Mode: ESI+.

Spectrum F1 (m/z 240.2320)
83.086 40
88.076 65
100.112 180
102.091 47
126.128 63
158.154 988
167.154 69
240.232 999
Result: Peaks explained: 158.154 C9H20NO+, 100.112 C6H14N+, 88.076 C4H10NO+. The ion is C15H30NO+. Observed at 10.4 min.

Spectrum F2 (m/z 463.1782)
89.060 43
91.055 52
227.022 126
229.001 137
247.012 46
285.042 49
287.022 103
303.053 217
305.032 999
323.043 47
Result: Unknown. Observed at 10.7 min.

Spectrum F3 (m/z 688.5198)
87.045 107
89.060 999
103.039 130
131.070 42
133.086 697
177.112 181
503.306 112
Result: Main product ions: 133.086 C6H13O3+, 89.060 C4H9O2+. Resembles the [M+NH4]+ spectrum of Polidocanol (CCCCCCCCCCCCOCCOCCOCCOCCOCCOCCOCCOCCOCCO, m/z 600.4681); the precursor differs by +C4H8O2. Ion C34H74NO12+, neutral C34H70O12. The formula is firmer than the structure. Observed at 10.5 min.

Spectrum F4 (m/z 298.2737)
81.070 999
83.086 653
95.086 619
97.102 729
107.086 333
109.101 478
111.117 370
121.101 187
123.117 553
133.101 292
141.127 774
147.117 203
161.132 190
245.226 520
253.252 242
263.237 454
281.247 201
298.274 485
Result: Main product ions: 141.127 C9H17O+, 97.102 C7H13+, 81.070 C6H9+. The ion is C18H36NO2+. Observed at 10.5 min.

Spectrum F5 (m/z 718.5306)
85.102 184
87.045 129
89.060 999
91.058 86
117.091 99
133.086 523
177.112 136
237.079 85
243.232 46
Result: Assigned ions: 133.086 C6H13O3+, 89.060 C4H9O2+, 85.102 C6H13+. Likely formula C35H72O13 ([M+NH4]+, ion C35H76NO13+). Likely class: Organooxygen compounds. Observed at 10.5 min.
Possible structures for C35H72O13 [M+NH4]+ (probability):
  CCCCCCCCCCCOCCOCCOCCOCCOCCOCCOCCOCCOCCOCCOCCOCCO, p=0.48
  other, p=0.52

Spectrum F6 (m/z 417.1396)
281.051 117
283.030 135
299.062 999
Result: Unassigned. Observed at 10.6 min.

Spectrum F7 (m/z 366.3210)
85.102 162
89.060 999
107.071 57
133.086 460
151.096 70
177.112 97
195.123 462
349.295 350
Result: Peaks explained: 349.295 C19H41O5+, 195.123 C8H19O5+, 85.102 C6H13+. Likely formula C19H40O5 ([M+NH4]+, ion C19H44NO5+). Likely class: Organooxygen compounds. Observed at 10.6 min.
Possible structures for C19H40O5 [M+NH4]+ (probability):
  2-[2-[2-(2-undecoxyethoxy)ethoxy]ethoxy]ethanol, CCCCCCCCCCCOCCOCCOCCOCCO, p=0.49
  other, p=0.51

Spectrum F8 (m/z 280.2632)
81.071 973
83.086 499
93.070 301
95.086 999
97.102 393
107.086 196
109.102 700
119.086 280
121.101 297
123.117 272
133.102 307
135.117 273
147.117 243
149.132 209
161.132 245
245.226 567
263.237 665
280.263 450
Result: Peaks explained: 263.237 C18H31O+, 245.226 C18H29+, 109.102 C8H13+, 95.086 C7H11+, 83.086 C6H11+, 81.071 C6H9+. The ion is C18H34NO+. Observed at 10.5 min.

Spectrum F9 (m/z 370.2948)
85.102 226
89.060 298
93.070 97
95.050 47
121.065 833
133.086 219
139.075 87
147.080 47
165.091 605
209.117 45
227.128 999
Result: Fragments: 227.128 C12H19O4+, 121.065 C8H9O+. Likely formula C21H36O4 ([M+NH4]+, ion C21H40NO4+). Likely class: Phenol ethers. Observed at 10.7 min.
Possible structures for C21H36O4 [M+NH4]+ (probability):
  CCCCCCC(C)(C)c1ccc(OCCOCCOCCO)cc1, p=0.29
  other, p=0.71

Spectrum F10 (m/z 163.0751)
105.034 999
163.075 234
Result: The ion is C10H11O2+. Observed at 10.4 min.

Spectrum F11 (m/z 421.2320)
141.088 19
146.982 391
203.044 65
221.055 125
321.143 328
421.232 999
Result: Peaks explained: 321.143 C12H27NaO6P+, 221.055 C6H15NaO5P+, 203.044 C6H13NaO4P+, 146.982 C2H5NaO4P+. Likely formula C18H39O7P ([M+Na]+, ion C18H39NaO7P+). Likely class: Organic phosphoric acids and derivatives. Observed at 10.4 min.
Possible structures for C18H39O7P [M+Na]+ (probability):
  Tri(butoxyethyl)phosphate, CCCCOCCOP(=O)(OCCOCCCC)OCCOCCCC, p=0.17
  other, p=0.83

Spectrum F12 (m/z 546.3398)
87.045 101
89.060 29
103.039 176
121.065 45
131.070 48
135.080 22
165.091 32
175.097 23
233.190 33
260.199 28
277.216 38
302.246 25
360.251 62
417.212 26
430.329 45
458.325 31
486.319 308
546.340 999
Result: The ion is C29H49NNaO7+. This ion alone may not settle the call. Observed at 10.3 min.

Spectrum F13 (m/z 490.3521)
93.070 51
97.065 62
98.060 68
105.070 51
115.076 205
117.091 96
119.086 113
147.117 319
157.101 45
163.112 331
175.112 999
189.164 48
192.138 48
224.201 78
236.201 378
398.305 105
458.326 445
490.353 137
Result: Assigned ions: 458.326 C28H44NO4+, 236.201 C15H26NO+, 175.112 C12H15O+, 163.112 C11H15O+, 147.117 C11H15+, 115.076 C6H11O2+. The ion is C29H48NO5+. Observed at 10.7 min.

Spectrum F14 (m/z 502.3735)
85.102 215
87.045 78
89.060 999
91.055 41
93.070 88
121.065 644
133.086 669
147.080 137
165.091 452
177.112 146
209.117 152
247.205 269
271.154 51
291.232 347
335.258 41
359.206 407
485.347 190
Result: Main product ions: 485.347 C27H49O7+, 359.206 C18H31O7+, 247.205 C17H27O+, 165.091 C10H13O2+, 121.065 C8H9O+, 85.102 C6H13+. The ion is C27H52NO7+. Likely class: Benzene and substituted derivatives. Observed at 10.7 min.

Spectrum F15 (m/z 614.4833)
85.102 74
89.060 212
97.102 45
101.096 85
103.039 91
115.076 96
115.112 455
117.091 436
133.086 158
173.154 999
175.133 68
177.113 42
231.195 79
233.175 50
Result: Fragments: 173.154 C10H21O2+, 133.086 C6H13O3+, 117.091 C6H13O2+, 115.112 C7H15O+, 115.076 C6H11O2+, 89.060 C4H9O2+. Likely formula C31H64O10 ([M+NH4]+, ion C31H68NO10+). Likely class: Organooxygen compounds. Observed at 10.7 min.
Possible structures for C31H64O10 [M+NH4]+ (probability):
  CCCCOCC(C)OCC(C)OCC(C)OCC(C)OCC(C)OCC(C)OCC(C)OCC(C)OCC(C)O, p=0.43
  CCCCOC(C)COC(C)COC(C)COC(C)COC(C)COC(C)COC(C)COC(C)COC(C)CO, p=0.14
  other, p=0.43

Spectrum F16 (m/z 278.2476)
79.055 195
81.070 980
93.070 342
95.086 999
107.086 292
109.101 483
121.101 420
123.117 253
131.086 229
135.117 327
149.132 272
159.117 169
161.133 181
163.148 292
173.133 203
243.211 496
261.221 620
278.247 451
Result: Assigned ions: 261.221 C18H29O+, 95.086 C7H11+, 81.070 C6H9+. The ion is C18H32NO+. Observed at 10.8 min.

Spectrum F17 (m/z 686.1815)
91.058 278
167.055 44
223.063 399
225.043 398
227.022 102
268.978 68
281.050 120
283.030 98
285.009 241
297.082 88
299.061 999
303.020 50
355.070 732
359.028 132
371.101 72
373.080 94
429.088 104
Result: No confident match or formula. Observed at 10.7 min.

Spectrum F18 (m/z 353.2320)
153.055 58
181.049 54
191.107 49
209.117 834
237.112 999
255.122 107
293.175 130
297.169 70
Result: Peaks explained: 297.169 C16H25O5+, 293.175 C17H25O4+, 255.122 C13H19O5+, 237.112 C13H17O4+, 209.117 C12H17O3+, 153.055 C8H9O3+. Ion formula probably C20H33O5+. Observed at 10.5 min.

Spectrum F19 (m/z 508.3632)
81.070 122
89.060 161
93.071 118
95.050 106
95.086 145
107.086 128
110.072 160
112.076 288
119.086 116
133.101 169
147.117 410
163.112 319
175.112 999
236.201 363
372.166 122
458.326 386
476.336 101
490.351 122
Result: Main product ions: 175.112 C12H15O+, 147.117 C11H15+. Ion formula probably C29H50NO6+. Observed at 10.4 min.

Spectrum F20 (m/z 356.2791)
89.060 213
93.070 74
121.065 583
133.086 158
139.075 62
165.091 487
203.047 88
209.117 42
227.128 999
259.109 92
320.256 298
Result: Assigned ions: 227.128 C12H19O4+, 165.091 C10H13O2+, 121.065 C8H9O+, 93.070 C7H9+. The ion is C20H38NO4+. Observed at 10.4 min.

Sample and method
Source given for the study: environmental samples
MS platform: Q Exactive
Extract: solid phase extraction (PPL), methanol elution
Method: C18 reverse phase, Q Exactive
Depth (m): 14
Setting: nearshore
Material: seawater dissolved organic matter
Dataset: DOM samples from Aruba 2019
MassIVE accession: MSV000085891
